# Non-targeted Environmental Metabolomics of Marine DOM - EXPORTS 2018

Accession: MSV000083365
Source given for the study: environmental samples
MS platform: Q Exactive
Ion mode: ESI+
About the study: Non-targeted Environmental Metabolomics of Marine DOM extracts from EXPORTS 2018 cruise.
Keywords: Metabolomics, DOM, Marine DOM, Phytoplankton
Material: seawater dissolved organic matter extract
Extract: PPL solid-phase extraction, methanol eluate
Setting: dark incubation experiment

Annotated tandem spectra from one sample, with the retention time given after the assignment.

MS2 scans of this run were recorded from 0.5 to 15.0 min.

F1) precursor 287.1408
[269.1544,2]
[269.1179,1]
[259.1698,1]
[245.1546,1]
[241.1589,2]
[241.1226,2]
[231.0785,24] [C10H16O4P+]
[229.1225,1]
[227.1428,2]
[227.1071,2]
[208.1239,1]
[199.1115,1]
[193.0263,1]
[185.1326,2]
[185.0962,2]
[177.0910,1]
[175.0156,100] [C6H8O4P+]
[171.1169,1]
[159.1170,2]
[157.1015,2]
[147.1171,2]
[145.1014,1]
[143.0855,1]
[135.0804,2]
[131.0853,1]
[123.0803,2]
[121.1011,2]
[109.0647,1]
[105.0699,2]
[99.0442,2]
[97.0650,1]
[95.0855,1]
[95.0491,1]
[93.0699,1]
[91.0543,2]
[81.0699,1]
F2) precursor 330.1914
[313.1275,32]
[312.1801,79] [C16H26NO5+]
[295.1538,15] [C16H23O5+]
[295.1178,61]
[294.1701,63] [C16H24NO4+]
[277.1433,16] [C16H21O4+]
[277.1074,34]
[267.1229,32] [C14H19O5+]
[249.1122,39] [C14H17O4+]
[235.0972,18] [C13H15O4+]
[231.1019,20] [C14H15O3+]
[221.1170,15] [C13H17O3+]
[207.1022,13]
[203.1067,21] [C13H15O2+]
[181.0858,12] [C10H13O3+]
[161.0966,14] [C11H13O+]
[149.0965,12] [C10H13O+]
[145.1011,13] [C11H13+]
[135.0805,21] [C9H11O+]
[123.0805,21]
[119.0855,15] [C9H11+]
[112.0759,18] [C6H10NO+]
[109.0649,100] [C7H9O+]
[108.0810,15] [C7H10N+]
[105.0700,13] [C8H9+]
[99.0442,21] [C5H7O2+]
[96.0809,31] [C6H10N+]
[95.0493,12] [C6H7O+]
[94.0652,38] [C6H8N+]
[93.0698,12] [C7H9+]
[91.0543,15] [C7H7+]
[88.0395,14] [C3H6NO2+]
[82.0654,29] [C5H8N+]
[81.0702,15] [C6H9+]
[80.0498,19] [C5H6N+]
[79.0545,12] [C6H7+]
F3) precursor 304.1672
[287.1407,13] [C14H24O4P+]
[286.1521,8]
[268.1408,2]
[249.0887,2]
[248.0998,6]
[247.0963,2]
[244.1413,2]
[231.0784,91] [C10H16O4P+]
[226.1304,1]
[197.1322,1]
[188.0786,2]
[187.0754,1]
[175.0156,100] [C6H8O4P+]
[169.1224,1]
[169.0861,1]
[151.1120,1]
[151.0395,1]
[149.0961,1]
[147.1167,1]
[135.0680,1]
[127.0753,1]
[123.1168,2]
[123.0804,2]
[121.1012,2]
[113.0598,4]
[111.0805,1]
[109.0649,2]
[107.0857,1]
[101.0599,1]
[99.0803,1]
[99.0440,2]
[97.0649,2]
[95.0856,2]
[95.0491,1]
[85.0651,1]
[81.0700,1]
F4) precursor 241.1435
[241.1434,63] [C13H21O4+ (precursor)]
[223.1329,36] [C13H19O3+]
[205.1224,54] [C13H17O2+]
[195.1379,9]
[187.1117,4] [C13H15O+]
[181.1223,30] [C11H17O2+]
[179.1068,7] [C11H15O2+]
[177.1274,22] [C12H17O+]
[169.0863,6] [C9H13O3+]
[167.0704,8] [C9H11O3+]
[165.0910,13] [C10H13O2+]
[163.1118,47] [C11H15O+]
[161.0963,7] [C11H13O+]
[159.1170,13] [C12H15+]
[153.1272,13]
[153.0910,5]
[149.1323,4] [C11H17+]
[145.1013,15] [C11H13+]
[139.0757,5] [C8H11O2+]
[137.0960,4] [C9H13O+]
[135.1168,93] [C10H15+]
[135.0809,5] [C9H11O+]
[133.1011,9] [C10H13+]
[125.0961,37]
[125.0597,4] [C7H9O2+]
[123.0805,14]
[121.1012,100] [C9H13+]
[119.0856,17] [C9H11+]
[111.0805,3] [C7H11O+]
[109.1012,8]
[107.0856,30] [C8H11+]
[105.0700,6] [C8H9+]
[99.0440,5]
[95.0855,9] [C7H11+]
[93.0700,10] [C7H9+]
[81.0701,6] [C6H9+]
F5) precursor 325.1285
[325.1268,100] [C16H21O7+ (precursor)]
[308.1502,15]
[307.1564,15]
[307.1185,41] [C16H19O6+]
[290.1028,15]
[289.1438,23]
[289.1075,30] [C16H17O5+]
[279.1231,34] [C15H19O5+]
[261.1495,21]
[261.1121,40] [C15H17O4+]
[247.0944,17]
[243.1389,26]
[243.1016,25] [C15H15O3+]
[233.1174,30] [C14H17O3+]
[219.1016,23] [C13H15O3+]
[217.1220,16] [C14H17O2+]
[215.1071,33] [C14H15O2+]
[205.1230,15] [C13H17O2+]
[205.0861,16] [C12H13O3+]
[201.0909,22] [C13H13O2+]
[191.1073,18] [C12H15O2+]
[189.0911,14] [C12H13O2+]
[187.1116,16] [C13H15O+]
[177.0909,16] [C11H13O2+]
[175.1115,15] [C12H15O+]
[173.0968,20] [C12H13O+]
[171.1172,15] [C13H15+]
[161.0962,15] [C11H13O+]
[159.1174,18] [C12H15+]
[159.0809,14] [C11H11O+]
[157.1015,15] [C12H13+]
[145.1011,17] [C11H13+]
[135.0805,16] [C9H11O+]
[133.1014,15] [C10H13+]
[131.0856,14] [C10H11+]
[119.0857,14] [C9H11+]
F6) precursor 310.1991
[310.1992,100] [C15H29NNaO4+ (precursor)]
[293.1737,1] [C15H26NaO4+]
[293.1386,8]
[292.1576,2]
[292.1259,1]
[275.1636,3]
[275.1276,5]
[265.1433,1]
[264.1625,1]
[257.1532,1]
[257.1181,1]
[247.1330,6]
[246.1558,1]
[233.1179,2]
[229.1222,3]
[219.1389,2] [C14H19O2+]
[215.1079,1]
[205.1219,2] [C13H17O2+]
[187.1116,2] [C13H15O+]
[185.0959,1]
[173.1325,1] [C13H17+]
[171.1170,1] [C13H15+]
[163.0759,1] [C10H11O2+]
[161.0954,1] [C11H13O+]
[159.1169,2] [C12H15+]
[159.0805,1] [C11H11O+]
[157.1014,1] [C12H13+]
[147.0804,4] [C10H11O+]
[123.0804,1]
[121.1010,1] [C9H13+]
[119.0857,1] [C9H11+]
[109.0647,1] [C7H9O+]
[107.0855,2] [C8H11+]
[105.0699,1] [C8H9+]
[101.0598,10] [C5H9O2+]
[95.0491,1] [C6H7O+]
F7) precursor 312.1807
[295.1541,12] [C16H23O5+]
[277.1761,2]
[277.1434,14] [C16H21O4+]
[277.1103,2]
[271.1307,2]
[263.1279,3]
[259.1323,6] [C16H19O3+]
[249.1480,7] [C15H21O3+]
[235.1329,4] [C14H19O3+]
[231.1383,6] [C15H19O2+]
[217.1227,6] [C14H17O2+]
[191.1064,2]
[189.1269,3]
[184.0971,3]
[171.1167,3]
[167.0706,7] [C9H11O3+]
[166.0863,100] [C9H12NO2+]
[159.1172,2]
[149.0599,16] [C9H9O2+]
[147.1167,3]
[139.0753,3]
[138.0912,6]
[135.0806,2]
[133.1010,3]
[129.0910,7] [C7H13O2+]
[123.0804,37]
[121.0648,80] [C8H9O+]
[119.0854,3]
[111.0804,2]
[109.1014,2]
[109.0646,2]
[107.0856,3]
[105.0699,3]
[95.0854,4] [C7H11+]
[93.0699,11] [C7H9+]
[83.0857,9] [C6H11+]
F8) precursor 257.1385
[257.1385,100] [C13H21O5+ (precursor)]
[239.1276,25] [C13H19O4+]
[221.1172,23] [C13H17O3+]
[211.1329,7]
[203.1065,9]
[197.1175,7] [C11H17O3+]
[193.1224,21] [C12H17O2+]
[191.1061,6]
[179.1068,39] [C11H15O2+]
[177.0916,7]
[175.1117,14] [C12H15O+]
[169.0861,7] [C9H13O3+]
[165.0910,9] [C10H13O2+]
[161.0961,21]
[157.1008,6]
[151.1117,11] [C10H15O+]
[151.0756,6] [C9H11O2+]
[147.1169,8] [C11H15+]
[143.0860,6]
[141.0910,10] [C8H13O2+]
[141.0549,6] [C7H9O3+]
[137.0960,10]
[135.1169,8]
[133.1012,39] [C10H13+]
[123.0805,17]
[121.1012,12] [C9H13+]
[119.0857,17] [C9H11+]
[109.1014,6] [C8H13+]
[109.0649,8] [C7H9O+]
[107.0856,12] [C8H11+]
[105.0699,10] [C8H9+]
[97.0650,6] [C6H9O+]
[95.0855,13] [C7H11+]
[93.0700,9] [C7H9+]
[83.0494,7] [C5H7O+]
[81.0701,6] [C6H9+]
F9) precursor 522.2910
[522.2849,5]
[505.2628,3]
[447.3484,3]
[235.1178,6] [C10H19O6+]
[219.1219,3]
[209.1173,14] [C12H17O3+]
[207.1217,3]
[191.0911,5] [C8H15O5+]
[179.1065,4] [C11H15O2+]
[177.1121,4]
[175.1111,2]
[175.0968,13] [C8H15O4+]
[165.0912,42] [C10H13O2+]
[163.0967,2]
[163.0752,3]
[149.0963,5] [C10H13O+]
[147.0793,7]
[147.0656,11] [C6H11O4+]
[140.0684,3]
[135.0804,8] [C9H11O+]
[133.0858,14] [C6H13O3+]
[131.0704,17] [C6H11O3+]
[123.0801,2]
[121.0648,92] [C8H9O+]
[119.0857,3]
[119.0495,2]
[111.0447,2]
[107.0854,3]
[103.0753,5] [C5H11O2+]
[103.0390,100] [C4H7O3+]
[97.0650,2]
[95.0493,4] [C6H7O+]
[93.0700,16] [C7H9+]
[91.0540,6] [C7H7+]
[89.0597,16] [C4H9O2+]
[87.0442,44] [C4H7O2+]
F10) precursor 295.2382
[295.2382,83] [C17H31N2O2+ (precursor)]
[277.2274,2]
[277.1435,3]
[259.1327,2]
[249.1487,2]
[237.1101,4]
[235.1328,2]
[231.1383,2]
[227.1753,6] [C12H23N2O2+]
[217.1223,2]
[212.1644,2]
[209.1654,2]
[203.1057,1]
[189.1274,1]
[189.0904,1]
[179.0693,2]
[177.0906,1]
[175.1115,1]
[171.1172,1]
[168.1747,100] [C11H22N+]
[166.1590,3]
[165.0911,1]
[161.0964,1]
[149.0959,1]
[147.1170,1]
[133.1011,1]
[123.0804,2]
[123.0419,1]
[121.1012,3]
[119.0855,1]
[109.0647,2]
[107.0856,2]
[100.1121,27] [C6H14N+]
[98.0965,3]
[93.0700,1]
[83.0857,3]
F11) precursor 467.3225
[467.3235,100] [C24H43N4O5+ (precursor)]
[449.3134,14] [C24H41N4O4+]
[449.1430,3]
[431.1709,3]
[403.1369,2]
[385.1662,2]
[354.2387,15] [C18H32N3O4+]
[343.1184,3]
[340.2606,11] [C18H34N3O3+]
[337.2128,26] [C18H29N2O4+]
[336.2288,12] [C18H30N3O3+]
[322.2485,3]
[281.1182,2]
[241.1552,11] [C12H21N2O3+]
[240.1711,3]
[228.1594,9] [C12H22NO3+]
[227.1760,13] [C12H23N2O2+]
[226.1914,3]
[224.1286,5] [C12H18NO3+]
[223.1447,6] [C12H19N2O2+]
[210.1491,94] [C12H20NO2+]
[209.1651,20] [C12H21N2O+]
[206.1179,4]
[182.1542,23] [C11H20NO+]
[140.0709,6] [C7H10NO2+]
[131.1181,2]
[128.0708,15] [C6H10NO2+]
[114.0915,72] [C6H12NO+]
[113.1075,2]
[111.0442,7] [C6H7O2+]
[100.1122,19] [C6H14N+]
[100.0757,3]
[97.0648,3]
[96.0809,4]
[83.0858,3]
[83.0493,2]
F12) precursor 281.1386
[281.1376,100] [C15H21O5+ (precursor)]
[263.1640,12]
[263.1278,44] [C15H19O4+]
[246.1484,9]
[245.1539,10]
[245.1174,12] [C15H17O3+]
[235.1329,46] [C14H19O3+]
[224.9407,28]
[221.1172,25] [C13H17O3+]
[217.1226,53] [C14H17O2+]
[203.1066,17] [C13H15O2+]
[199.1113,10] [C14H15O+]
[193.1221,13] [C12H17O2+]
[189.1275,16] [C13H17O+]
[189.0912,10] [C12H13O2+]
[179.1070,12] [C11H15O2+]
[179.0703,11] [C10H11O3+]
[175.1119,21] [C12H15O+]
[173.1328,9] [C13H17+]
[171.1164,10] [C13H15+]
[161.0961,15] [C11H13O+]
[159.1168,9] [C12H15+]
[157.1013,10] [C12H13+]
[151.0755,27] [C9H11O2+]
[149.0965,9] [C10H13O+]
[147.1172,11] [C11H15+]
[145.1013,10] [C11H13+]
[135.0803,15] [C9H11O+]
[133.1013,17] [C10H13+]
[123.0805,10]
[121.1011,11] [C9H13+]
[121.0650,10] [C8H9O+]
[119.0855,13] [C9H11+]
[109.0649,11] [C7H9O+]
[107.0855,11] [C8H11+]
[105.0698,11] [C8H9+]
F13) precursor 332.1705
[315.1419,52]
[314.1387,9]
[297.1333,33] [C15H21O6+]
[283.1167,8] [C14H19O6+]
[279.1226,9] [C15H19O5+]
[269.1382,100] [C14H21O5+]
[265.1080,8] [C14H17O5+]
[255.1227,37] [C13H19O5+]
[251.1277,40] [C14H19O4+]
[237.1121,14] [C13H17O4+]
[233.1171,16] [C14H17O3+]
[225.1121,17] [C12H17O4+]
[219.1022,13] [C13H15O3+]
[211.0960,7] [C11H15O4+]
[209.1170,18] [C12H17O3+]
[201.0910,6] [C13H13O2+]
[195.1014,8] [C11H15O3+]
[191.1065,19] [C12H15O2+]
[173.0960,12] [C12H13O+]
[169.0863,16] [C9H13O3+]
[165.0911,7] [C10H13O2+]
[155.0704,42] [C8H11O3+]
[149.0960,11] [C10H13O+]
[145.1011,6] [C11H13+]
[141.0545,24] [C7H9O3+]
[131.0854,7] [C10H11+]
[127.0755,9] [C7H11O2+]
[123.0803,6]
[113.0595,10] [C6H9O2+]
[109.0649,8] [C7H9O+]
[107.0855,6] [C8H11+]
[101.0599,14] [C5H9O2+]
[99.0439,8] [C5H7O2+]
[97.0648,6] [C6H9O+]
[95.0856,6] [C7H11+]
[95.0491,13] [C6H7O+]
F14) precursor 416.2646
[381.2280,100] [C21H33O6+]
[375.1779,7]
[375.1366,4]
[363.2178,6] [C21H31O5+]
[337.2000,9] [C19H29O5+]
[319.1926,9]
[297.1336,30]
[293.1754,22]
[275.1648,20]
[249.1486,5]
[231.1383,33]
[213.1278,4] [C15H17O+]
[209.0804,4] [C11H13O4+]
[205.1223,5] [C13H17O2+]
[173.0959,5] [C12H13O+]
[165.0911,20] [C10H13O2+]
[165.0548,16] [C9H9O3+]
[155.1069,9] [C9H15O2+]
[153.0911,5] [C9H13O2+]
[147.0806,6] [C10H11O+]
[147.0441,35] [C9H7O2+]
[137.0963,4]
[135.0807,4] [C9H11O+]
[133.0860,8] [C6H13O3+]
[129.0910,19] [C7H13O2+]
[123.0805,5]
[121.1012,5] [C9H13+]
[121.0647,26] [C8H9O+]
[119.0854,4]
[113.0598,5] [C6H9O2+]
[111.0806,11] [C7H11O+]
[107.0857,5] [C8H11+]
[97.0646,4] [C6H9O+]
[93.0700,7] [C7H9+]
[89.0599,14] [C4H9O2+]
[83.0858,9] [C6H11+]
F15) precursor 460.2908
[425.2548,100] [C23H37O7+]
[363.2156,16] [C21H31O5+]
[341.1600,25]
[337.2014,10]
[319.1909,12]
[293.1749,12]
[275.1653,25]
[253.1066,7] [C13H17O5+]
[231.1386,42] [C15H19O2+]
[213.1275,7] [C15H17O+]
[209.1164,6] [C12H17O3+]
[209.0805,7] [C11H13O4+]
[165.0915,18] [C10H13O2+]
[165.0544,18] [C9H9O3+]
[161.0963,6] [C11H13O+]
[155.1069,9] [C9H15O2+]
[147.0804,7] [C10H11O+]
[147.0442,51] [C9H7O2+]
[139.0757,6] [C8H11O2+]
[133.0860,18] [C6H13O3+]
[129.0915,16] [C7H13O2+]
[123.0801,7]
[123.0419,6]
[121.1009,6] [C9H13+]
[121.0649,33] [C8H9O+]
[119.0857,6] [C9H11+]
[111.0804,13] [C7H11O+]
[109.0649,8] [C7H9O+]
[107.0856,6] [C8H11+]
[99.0444,8] [C5H7O2+]
[97.0648,9] [C6H9O+]
[95.0857,7] [C7H11+]
[93.0701,9] [C7H9+]
[89.0599,28] [C4H9O2+]
[87.0441,5] [C4H7O2+]
[83.0858,8] [C6H11+]
F16) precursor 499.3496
[499.3492,82] [C25H47N4O6+ (precursor)]
[482.3270,4]
[481.3384,7] [C25H45N4O5+]
[467.3215,15] [C24H43N4O5+]
[464.1989,5]
[463.1646,5]
[369.2388,31] [C19H33N2O5+]
[339.2769,7]
[337.2122,25] [C18H29N2O4+]
[336.2278,6] [C18H30N3O3+]
[259.2021,12] [C13H27N2O3+]
[242.1753,14] [C13H24NO3+]
[241.1550,29] [C12H21N2O3+]
[233.0806,5] [C13H13O4+]
[228.1598,10] [C12H22NO3+]
[227.1764,7] [C12H23N2O2+]
[224.1278,9] [C12H18NO3+]
[210.1492,94] [C12H20NO2+]
[209.1651,8] [C12H21N2O+]
[206.1180,11] [C12H16NO2+]
[189.0910,4]
[182.1548,18] [C11H20NO+]
[181.1018,4] [C14H13+]
[175.1113,6] [C12H15O+]
[161.0959,4] [C11H13O+]
[140.0706,5] [C7H10NO2+]
[135.0811,5] [C9H11O+]
[131.1180,5] [C6H15N2O+]
[128.0709,16] [C6H10NO2+]
[119.0859,4] [C9H11+]
[114.0915,100] [C6H12NO+]
[111.0441,8] [C6H7O2+]
[100.1122,19] [C6H14N+]
[97.0650,6] [C6H9O+]
[96.0809,9] [C6H10N+]
[95.0492,5] [C6H7O+]

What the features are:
F1 (287.1408): C14H24O4P+; most likely C14H23O4P as [M+H]+. No structure assigned. Elutes at 457 s.
Chance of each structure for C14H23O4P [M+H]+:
dibutyl phenyl phosphate, CCCCOP(=O)(OCCCC)Oc1ccccc1, p=21%
other, p=79%
F2 (330.1914): The ion is C16H28NO6+. Elutes at 268 s.
F3 (304.1672): C14H27NO4P+; most likely C14H23O4P as [M+NH4]+. No structure assigned. Elutes at 456 s.
Chance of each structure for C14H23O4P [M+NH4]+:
dibutyl phenyl phosphate, CCCCOP(=O)(OCCCC)Oc1ccccc1, p=10%
(2,4-ditert-butylphenyl) dihydrogen phosphate, CC(C)(C)c1ccc(OP(=O)(O)O)c(C(C)(C)C)c1, p=9%
(3,5-ditert-butylphenyl) dihydrogen phosphate, CC(C)(C)c1cc(OP(=O)(O)O)cc(C(C)(C)C)c1, p=5%
other, p=76%
F4 (241.1435): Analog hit: 12-hydroxyjasmonic acid | O=C(O)CC1CCC(=O)C1CC=CCCO | [M+H]+ | delta +14.0157 | +CH2. So [M+H]+ of C13H20O4. The scaffold is a hypothesis. Elutes at 501 s.
F5 (325.1285): C16H21O7+; most likely C16H20O7 as [M+H]+. No structure assigned. Elutes at 275 s.
F6 (310.1991): The ion is C15H29NNaO4+. This ion alone may not settle the call. Elutes at 380 s.
F7 (312.1807): The ion is C16H26NO5+. Elutes at 423 s.
F8 (257.1385): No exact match. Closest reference: Methyl jasmonate, CCC=CCC1C(=O)CCC1CC(=O)OC ([M+H]+ 225.1485), shifted by +31.9898 (+O2). Formula C13H20O5, [M+H]+. The link is tentative. Elutes at 350 s.
F9 (522.2910): C24H44NO11+; most likely C24H40O11 as [M+NH4]+. No structure assigned. Elutes at 428 s.
Chance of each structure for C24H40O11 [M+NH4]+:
O=C(O)COCCOCCOCCOCCOCCOCCOCCOCCOc1ccccc1, p=27%
other, p=73%
F10 (295.2382): The ion is C17H31N2O2+. Elutes at 406 s.
F11 (467.3225): C24H43N4O5+; most likely C24H42N4O5 as [M+H]+. No structure assigned. Elutes at 283 s.
F12 (281.1386): The ion is C15H21O5+. Elutes at 381 s.
F13 (332.1705): C15H26NO7+; most likely C15H22O7 as [M+NH4]+. No structure assigned. Elutes at 338 s.
F14 (416.2646): C21H38NO7+; most likely C21H34O7 as [M+NH4]+. No structure assigned. Elutes at 459 s.
F15 (460.2908): C23H42NO8+; most likely C23H38O8 as [M+NH4]+. No structure assigned. Elutes at 465 s.
F16 (499.3496): C25H47N4O6+; most likely C25H46N4O6 as [M+H]+. No structure assigned. Elutes at 310 s.
